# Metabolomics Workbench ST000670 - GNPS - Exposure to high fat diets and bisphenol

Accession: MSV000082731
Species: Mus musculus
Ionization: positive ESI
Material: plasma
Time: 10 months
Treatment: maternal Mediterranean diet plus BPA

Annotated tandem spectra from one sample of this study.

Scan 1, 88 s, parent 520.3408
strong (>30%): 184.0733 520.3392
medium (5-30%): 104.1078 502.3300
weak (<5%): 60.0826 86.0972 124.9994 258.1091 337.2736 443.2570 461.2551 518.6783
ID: Lipid: LPC 18:2 (C26H50NO7P, [M+H]+). The chain is known only by its carbons and double bonds.
Fragment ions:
  m/z 520.3392 C26H51NO7P+ precursor
  m/z 502.3300 C26H49NO6P+ (H2O lost)
  m/z 337.2736 C21H37O3+
  m/z 184.0733 C5H15NO4P+
  m/z 124.9994 C2H6O4P+
  m/z 104.1078 C5H14NO+

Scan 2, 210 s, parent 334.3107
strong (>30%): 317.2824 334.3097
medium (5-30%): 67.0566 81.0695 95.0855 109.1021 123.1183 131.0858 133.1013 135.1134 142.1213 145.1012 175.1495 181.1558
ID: Composition C22H40NO+; not identified further.
Fragment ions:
  m/z 334.3097 C22H40NO+ precursor
  m/z 317.2824 C22H37O+ (NH3 lost)
  m/z 145.1012 C11H13+
  m/z 133.1013 C10H13+
  m/z 131.0858 C10H11+
  m/z 109.1021 C8H13+
  m/z 95.0855 C7H11+
  m/z 81.0695 C6H9+

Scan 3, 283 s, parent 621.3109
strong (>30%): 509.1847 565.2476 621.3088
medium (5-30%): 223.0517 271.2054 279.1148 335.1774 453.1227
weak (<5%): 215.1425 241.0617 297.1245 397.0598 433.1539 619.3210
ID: C33H51O7P2+; most likely C33H50O7P2 as [M+H]+. No structure assigned. Class: Benzene and substituted derivatives.
Ranked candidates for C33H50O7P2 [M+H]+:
  CC(C)(C)c1ccc(OP2OCC3(CO2)COP(=O)(Oc2ccc(C(C)(C)C)cc2C(C)(C)C)OC3)c(C(C)(C)C)c1, p=30%
  CC(C)(C)c1ccc(OP2(=O)OCC3(CO2)COP(=O)(c2ccc(C(C)(C)C)cc2C(C)(C)C)OC3)c(C(C)(C)C)c1 (in silico), p=4%
  other, p=66%
Fragment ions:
  m/z 621.3088 C33H51O7P2+ precursor
  m/z 565.2476 C29H43O7P2+ (C4H8 lost)
  m/z 509.1847 C25H35O7P2+
  m/z 453.1227 C21H27O7P2+
  m/z 433.1539 C19H31O7P2+
  m/z 397.0598 C17H19O7P2+
  m/z 271.2054 C19H27O+
  m/z 223.0517 C11H12O3P+
  m/z 215.1425 C15H19O+

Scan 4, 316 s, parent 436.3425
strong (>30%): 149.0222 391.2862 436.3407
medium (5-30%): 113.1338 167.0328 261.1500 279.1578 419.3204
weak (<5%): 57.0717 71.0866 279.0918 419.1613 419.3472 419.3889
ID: C26H46NO4+; most likely C26H42O4 as [M+NH4]+. No structure assigned. Class: Benzene and substituted derivatives.
Fragment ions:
  m/z 436.3407 C26H46NO4+ precursor
  m/z 391.2862 C24H39O4+ (C2H7N lost)
  m/z 279.1578 C16H23O4+
  m/z 167.0328 C8H7O4+
  m/z 149.0222 C8H5O3+

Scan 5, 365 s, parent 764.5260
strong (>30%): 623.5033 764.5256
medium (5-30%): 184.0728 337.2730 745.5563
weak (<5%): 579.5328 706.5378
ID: Composition C43H75NO8P+; not identified further. Class: Glycerophospholipids.
Fragment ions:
  m/z 764.5256 C43H75NO8P+ precursor
  m/z 623.5033 C41H67O4+
  m/z 337.2730 C21H37O3+
  m/z 184.0728 C5H15NO4P+
